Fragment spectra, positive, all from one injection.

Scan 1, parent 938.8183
91.054 22 C7H7+
93.070 17 C7H9+
95.085 44 C7H11+
97.101 17 C7H13+
105.070 17 C8H9+
107.086 16 C8H11+
109.101 29 C8H13+
117.070 16 C9H9+
119.086 21 C9H11+
121.101 27 C9H13+
123.117 15 C9H15+
131.086 29 C10H11+
133.101 20 C10H13+
135.117 22 C10H15+
145.101 21 C11H13+
147.117 14 C11H15+
159.117 19 C12H15+
173.133 16 C13H17+
201.164 23 C15H21+
313.253 23 C22H33O+
339.290 16 C21H39O3+
591.536 100 C38H71O4+
617.551 26 C40H73O4+
625.520 27 C41H69O4+
639.536 42 C42H71O4+
651.536 32 C43H71O4+
653.552 14 C43H73O4+
665.551 22 C44H73O4+
Which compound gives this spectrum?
triacylglycerol; TG 57:6; C60H104O6; [M+NH4]+. RT 70.8 min.

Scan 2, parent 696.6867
95.085 6 C7H11+
97.101 8 C7H13+
229.216 13 C14H29O2+
243.233 8 C15H31O2+
255.232 8 C16H31O2+
257.248 21 C16H33O2+
269.249 7 C17H33O2+
283.263 69 C18H35O2+
288.865 4
297.279 20 C19H37O2+
311.295 100 C20H39O2+
325.310 11 C21H41O2+
339.326 16 C22H43O2+
341.341 7 C22H45O2+
353.341 11 C23H45O2+
355.353 6
367.358 15 C24H47O2+
369.374 14 C24H49O2+
381.375 12
394.244 5
395.388 24 C26H51O2+
397.404 13 C26H53O2+
409.403 16 C27H53O2+
423.420 89 C28H55O2+
437.436 19 C29H57O2+
451.451 56 C30H59O2+
465.465 7
526.225 4
Best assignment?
C44H90NO4+; most likely C44H86O4 as [M+NH4]+. No structure assigned. Estimated probability 0.96. RT 71.0 min.

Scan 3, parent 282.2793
95.085 18 C7H11+
97.065 8 C6H9O+
97.101 28 C7H13+
100.076 13 C5H10NO+
107.086 8 C8H11+
109.101 15 C8H13+
111.081 11 C7H11O+
111.117 20 C8H15+
114.091 23 C6H12NO+
121.101 17 C9H13+
123.117 9 C9H15+
125.096 11 C8H13O+
125.133 6 C9H17+
128.107 18 C7H14NO+
135.117 23 C10H15+
139.112 10 C9H15O+
142.123 11 C8H16NO+
149.133 22 C11H17+
153.128 7 C10H17O+
156.139 8 C9H18NO+
163.148 13
170.154 6 C10H20NO+
177.164 9
184.170 6 C11H22NO+ (loss of C7H14)
191.180 7
247.243 50 C18H31+ (loss of H2O + NH3)
265.253 39 C18H33O+ (loss of NH3)
282.280 100 C18H36NO+ precursor
Identity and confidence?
Lipid FA 18:1 amide (C18H35NO, [M+H]+), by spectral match. RT 71.1 min.

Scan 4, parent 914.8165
93.070 13 C7H9+
95.086 38 C7H11+
97.101 16 C7H13+
107.086 15 C8H11+
109.101 32 C8H13+
111.117 8 C8H15+
121.101 28 C9H13+
123.117 16 C9H15+
135.117 26 C10H15+
137.133 12 C10H17+
149.133 15 C11H17+
163.149 11 C12H19+
247.243 8 C18H31+
265.253 25 C18H33O+
289.254 8 C20H33O+
339.290 24 C21H39O3+
577.520 23 C37H69O4+
589.521 12 C38H69O4+
591.537 32 C38H71O4+
601.521 37 C39H69O4+
603.536 37 C39H71O4+
605.552 22 C39H73O4+
613.519 10 C40H69O4+
615.537 100 C40H71O4+
617.552 36 C40H73O4+
627.536 17 C41H71O4+
629.552 15 C41H73O4+
641.552 30 C42H73O4+
What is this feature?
Level 3: TG 55:4 | C58H104O6 | [M+NH4]+. RT 71.1 min.

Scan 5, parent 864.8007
95.085 19 C7H11+
97.101 9 C7H13+
109.101 15 C8H13+
111.117 5 C8H15+
121.101 4 C9H13+
123.117 10 C9H15+
135.117 5 C10H15+
137.133 5 C10H17+
149.133 3
151.148 3
165.164 3
239.237 10 C16H31O+
247.243 4
253.254 2
265.253 12 C18H33O+
313.275 3
327.289 2
537.486 3
549.489 2
551.505 12 C35H67O4+
563.505 17 C36H67O4+
565.520 93 C36H69O4+
577.520 81 C37H69O4+
579.533 2
591.536 100 C38H71O4+
593.550 3
605.552 12 C39H73O4+
619.567 2
Identity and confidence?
Lipid: TG 51:1 (C54H102O6, [M+NH4]+). Sum composition; the individual chains are not resolved. RT 71.4 min.

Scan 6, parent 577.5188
93.070 8 C7H9+
95.085 60 C7H11+
97.065 2
97.101 27 C7H13+
107.086 8 C8H11+
109.101 42 C8H13+
111.081 3 C7H11O+
111.117 11 C8H15+
121.101 26 C9H13+
123.117 23 C9H15+
125.096 2
125.133 3 C9H17+
135.117 25 C10H15+
137.133 9 C10H17+
139.112 3 C9H15O+
149.133 13 C11H17+
151.148 6 C11H19+
153.128 3 C10H17O+
163.148 6 C12H19+
165.164 5 C12H21+
219.211 2
221.227 3 C16H29+
237.221 2
239.237 13 C16H31O+
247.243 10 C18H31+
265.253 20 C18H33O+
313.274 5 C19H37O3+
577.519 100 C37H69O4+ precursor
What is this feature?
The ion is C37H69O4+. Estimated probability 1.00. RT 71.4 min.

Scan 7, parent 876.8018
93.070 2
95.085 14 C7H11+
97.101 6 C7H13+
107.086 2
109.101 12 C8H13+
111.117 3
121.101 8 C9H13+
123.117 7 C9H15+
135.117 8 C10H15+
137.133 3
149.133 4 C11H17+
151.148 3
163.148 2
239.237 7 C16H31O+
247.243 7 C18H31+
263.238 2
265.253 14 C18H33O+
267.268 2
313.275 11 C19H37O3+
339.290 9 C21H39O3+
341.306 3
549.488 2
551.504 7 C35H67O4+
575.505 25 C37H67O4+
577.520 100 C37H69O4+
579.535 20 C37H71O4+
603.536 53 C39H71O4+
605.552 12 C39H73O4+
What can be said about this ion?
Level 3: TG 52:2 | C55H102O6 | [M+NH4]+. Sum composition; the individual chains are not resolved. RT 71.5 min.

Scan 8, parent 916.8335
93.070 2
95.085 12 C7H11+
97.101 7 C7H13+
107.086 2
109.101 9 C8H13+
111.117 4
121.101 9 C9H13+
123.117 5 C9H15+
135.117 9 C10H15+
137.133 2
149.133 5 C11H17+
151.148 2
163.148 2
165.164 2
247.243 5 C18H31+
251.238 2
261.258 2
265.253 16 C18H33O+
279.269 6 C19H35O+
339.290 4
353.307 2
577.522 2
589.521 11 C38H69O4+
603.536 49 C39H71O4+
617.552 100 C40H73O4+
631.567 9 C41H75O4+
633.520 1
643.568 2
Identity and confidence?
Level 3: TG 55:3 | C58H106O6 | [M+NH4]+. Sum composition; the individual chains are not resolved. RT 71.6 min.

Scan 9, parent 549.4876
93.070 9 C7H9+
95.085 62 C7H11+
97.065 2
97.101 25 C7H13+
99.081 3 C6H11O+
107.086 6 C8H11+
109.101 40 C8H13+
111.080 3 C7H11O+
111.117 15 C8H15+
121.101 32 C9H13+
123.117 22 C9H15+
125.097 3 C8H13O+
125.132 2
135.117 29 C10H15+
137.133 13 C10H17+
139.112 6 C9H15O+
149.133 12 C11H17+
151.149 5 C11H19+
153.128 2
163.148 6 C12H19+
211.206 8 C14H27O+
219.211 10 C16H27+
237.222 14 C16H29O+
239.238 10 C16H31O+
247.243 3 C18H31+
265.253 9 C18H33O+
313.275 2
549.488 100 C35H65O4+ precursor
What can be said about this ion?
The ion is C35H65O4+. Likely class: Glycerolipids. Estimated probability 0.99. RT 71.7 min.

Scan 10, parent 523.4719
95.085 100 C7H11+
96.920 2
97.101 23 C7H13+
109.101 67 C8H13+
111.117 12 C8H15+
123.117 31 C9H15+
137.133 16 C10H17+
144.081 2
151.148 5 C11H19+
193.195 4
211.206 14 C14H27O+
239.237 6 C16H31O+
331.075 2
385.296 3
523.472 29 C33H63O4+ precursor
Annotation?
The ion is C33H63O4+. Estimated probability 0.96. RT 71.8 min.

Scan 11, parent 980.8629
91.054 22 C7H7+
93.070 17 C7H9+
95.085 49 C7H11+
97.101 21 C7H13+
105.070 18 C8H9+
107.086 15 C8H11+
109.101 33 C8H13+
117.070 19 C9H9+
119.086 24 C9H11+
121.101 27 C9H13+
123.117 21 C9H15+
131.086 33 C10H11+
133.102 19 C10H13+
135.117 21 C10H15+
145.102 23 C11H13+
159.117 21 C12H15+
173.133 18 C13H17+
201.164 23 C15H21+
313.253 27 C22H33O+
605.552 19 C39H73O4+
625.519 19 C41H69O4+
631.567 17 C41H75O4+
633.583 100 C41H77O4+
653.552 49 C43H73O4+
659.597 19 C43H79O4+
679.568 51 C45H75O4+
681.584 28 C45H77O4+
707.599 18 C47H79O4+
What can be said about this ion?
triacylglycerol; TG 60:6; C63H110O6; [M+NH4]+. Sum composition; the individual chains are not resolved. RT 71.8 min.

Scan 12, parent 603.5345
93.070 2 C7H9+
95.085 11 C7H11+
97.101 6 C7H13+
107.086 2 C8H11+
109.101 8 C8H13+
111.081 1 C7H11O+
111.117 4 C8H15+
113.096 1
121.101 8 C9H13+
123.117 4 C9H15+
125.097 1
125.133 1
135.117 10 C10H15+
137.133 2 C10H17+
139.112 1 C9H15O+
149.133 5 C11H17+
151.148 2 C11H19+
153.128 1 C10H17O+
163.148 2 C12H19+
165.164 2 C12H21+
177.164 1 C13H21+
191.180 1
247.243 7 C18H31+
265.253 20 C18H33O+
266.257 1
321.279 1
339.290 1 C21H39O3+
603.536 100 C39H71O4+ precursor
Which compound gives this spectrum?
The ion is C39H71O4+. Likely class: Glycerolipids. Estimated probability 1.00. RT 71.9 min.

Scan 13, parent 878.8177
93.070 2
95.085 18 C7H11+
97.101 9 C7H13+
109.101 14 C8H13+
111.117 6 C8H15+
121.101 6 C9H13+
123.117 9 C9H15+
135.117 6 C10H15+
137.133 5 C10H17+
149.133 3
151.148 3
163.148 2
165.164 2
221.227 1
239.237 10 C16H31O+
247.243 5 C18H31+
265.253 13 C18H33O+
267.269 7 C18H35O+
313.274 5 C19H37O3+
339.290 2
341.306 5 C21H41O3+
549.488 4 C35H65O4+
551.505 7 C35H67O4+
577.520 100 C37H69O4+
579.535 89 C37H71O4+
605.551 88 C39H73O4+
607.568 6 C39H75O4+
633.582 2
Which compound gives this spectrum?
triacylglycerol; TG 52:1; C55H104O6; [M+NH4]+. RT 72.1 min.

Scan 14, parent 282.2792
95.085 8 C7H11+
97.065 3 C6H9O+
97.101 13 C7H13+
100.076 6 C5H10NO+
109.101 7 C8H13+
111.081 5 C7H11O+
111.117 11 C8H15+
114.091 11 C6H12NO+
121.101 7 C9H13+
123.117 5 C9H15+
125.096 6 C8H13O+
128.107 9 C7H14NO+
135.117 11 C10H15+
139.112 5 C9H15O+
142.123 6 C8H16NO+
149.133 11 C11H17+
153.128 4 C10H17O+
156.139 5 C9H18NO+
163.148 7
170.154 4 C10H20NO+
177.164 4
184.170 4 C11H22NO+ (loss of C7H14)
191.180 4
198.186 4 C12H24NO+ (loss of C6H12)
226.217 3 C14H28NO+ (loss of C4H8)
247.243 36 C18H31+ (loss of H2O + NH3)
265.253 31 C18H33O+ (loss of NH3)
282.280 100 C18H36NO+ precursor
Best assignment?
The ion is C18H36NO+. Likely class: Fatty Acyls. Estimated probability 1.00. RT 72.2 min.

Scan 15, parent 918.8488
95.085 21 C7H11+
97.101 11 C7H13+
109.101 15 C8H13+
111.117 7 C8H15+
121.101 10 C9H13+
123.117 9 C9H15+
135.117 11 C10H15+
137.133 4 C10H17+
149.133 6 C11H17+
151.148 3
239.237 3
247.243 6 C18H31+
265.253 17 C18H33O+
267.269 4
279.269 8 C19H35O+
293.285 4 C20H37O+
339.290 3
563.505 5 C36H67O4+
577.520 17 C37H69O4+
589.520 4
591.536 29 C38H71O4+
603.536 14 C39H71O4+
605.552 62 C39H73O4+
617.552 54 C40H73O4+
619.568 100 C40H75O4+
631.567 14 C41H75O4+
633.585 12 C41H77O4+
645.584 27 C42H77O4+
What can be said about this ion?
triacylglycerol; TG 55:2; C58H108O6; [M+NH4]+. RT 72.2 min.

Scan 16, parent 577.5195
93.070 7 C7H9+
95.085 61 C7H11+
97.101 27 C7H13+
99.080 2
107.086 6 C8H11+
109.101 42 C8H13+
111.080 2
111.117 15 C8H15+
113.096 1
121.101 24 C9H13+
123.117 22 C9H15+
135.117 24 C10H15+
137.133 11 C10H17+
139.112 2
149.133 11 C11H17+
151.148 6 C11H19+
153.127 3 C10H17O+
163.148 5 C12H19+
165.164 6 C12H21+
177.164 2
191.178 1
221.228 2
239.238 13 C16H31O+
247.242 10 C18H31+
265.253 20 C18H33O+
313.272 2
495.395 1
577.520 100 C37H69O4+ precursor
Annotation?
The ion is C37H69O4+. Likely class: Glycerolipids. Estimated probability 1.00. RT 72.5 min.

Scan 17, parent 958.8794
93.070 3
95.085 19 C7H11+
97.101 11 C7H13+
107.086 3
109.101 15 C8H13+
111.117 6 C8H15+
121.101 12 C9H13+
123.117 7 C9H15+
135.117 12 C10H15+
137.133 3
149.133 7 C11H17+
151.149 3
163.148 3
165.164 3
247.243 7 C18H31+
265.253 20 C18H33O+
293.285 6 C20H37O+
321.316 9 C22H41O+
339.290 5 C21H39O3+
575.505 6 C37H67O4+
577.520 12 C37H69O4+
603.536 43 C39H71O4+
631.567 36 C41H75O4+
657.582 3
659.599 100 C43H79O4+
660.603 5
685.614 9 C45H81O4+
687.631 5 C45H83O4+
Best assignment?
Lipid: TG 58:3 (C61H112O6, [M+NH4]+). RT 72.5 min.

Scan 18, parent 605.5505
93.070 7 C7H9+
95.085 60 C7H11+
96.089 2
97.101 31 C7H13+
99.080 2
107.086 7 C8H11+
109.101 42 C8H13+
111.117 17 C8H15+
121.101 23 C9H13+
123.117 22 C9H15+
125.133 3 C9H17+
135.117 25 C10H15+
137.133 10 C10H17+
139.112 2 C9H15O+
149.133 12 C11H17+
151.148 6 C11H19+
153.128 3 C10H17O+
163.148 5 C12H19+
165.164 4 C12H21+
177.164 2
179.180 2
239.238 2
247.243 11 C18H31+
249.258 2
265.253 21 C18H33O+
267.269 7 C18H35O+
293.285 3 C20H37O+
605.552 100 C39H73O4+ precursor
What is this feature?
C39H73O4+; most likely C39H74O5 as [M+H-H2O]+. No structure assigned. Estimated probability 0.95. RT 72.5 min.

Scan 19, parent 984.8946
93.070 5 C7H9+
95.085 23 C7H11+
97.101 10 C7H13+
107.086 5 C8H11+
109.101 19 C8H13+
111.117 6 C8H15+
121.101 13 C9H13+
123.117 10 C9H15+
135.117 14 C10H15+
137.133 6 C10H17+
149.133 7 C11H17+
247.243 7 C18H31+
263.237 4 C18H31O+
265.253 18 C18H33O+
339.290 7 C21H39O3+
347.332 5 C24H43O+
349.347 6 C24H45O+
601.520 23 C39H69O4+
603.536 43 C39H71O4+
629.550 8 C41H73O4+
631.566 9 C41H75O4+
657.583 13 C43H77O4+
659.597 7 C43H79O4+
683.596 6 C45H79O4+
685.614 100 C45H81O4+
687.630 25 C45H83O4+
711.630 6 C47H83O4+
713.647 5 C47H85O4+
Annotation?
[M+NH4]+ of TG 60:4, C63H114O6 (rule-based lipid annotation). RT 72.6 min.

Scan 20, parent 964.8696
91.053 27 C7H7+
95.085 49 C7H11+
97.101 40 C7H13+
109.101 27 C8H13+
111.117 19 C8H15+
121.101 22 C9H13+
135.902 17
145.103 25
179.196 18
311.235 33
328.409 20
340.133 17
379.798 21
416.742 17
441.169 22
619.601 100 C41H79O3+
625.518 28 C41H69O4+
636.585 20 C44H76O2+•
651.544 24
659.374 26
659.601 55
665.591 26
679.565 40 C45H75O4+
681.581 69 C45H77O4+
707.593 28
What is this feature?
The ion is C63H114NO5+. Estimated probability 0.94. RT 72.7 min.

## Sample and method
Species: Homo sapiens
MS platform: LTQ Orbitrap Velos
Run details: material: Calu-3 2B4 cells; time: 3 hours; treatment: icMERS-CoV infection; method: lipidomics, positive mode
Study: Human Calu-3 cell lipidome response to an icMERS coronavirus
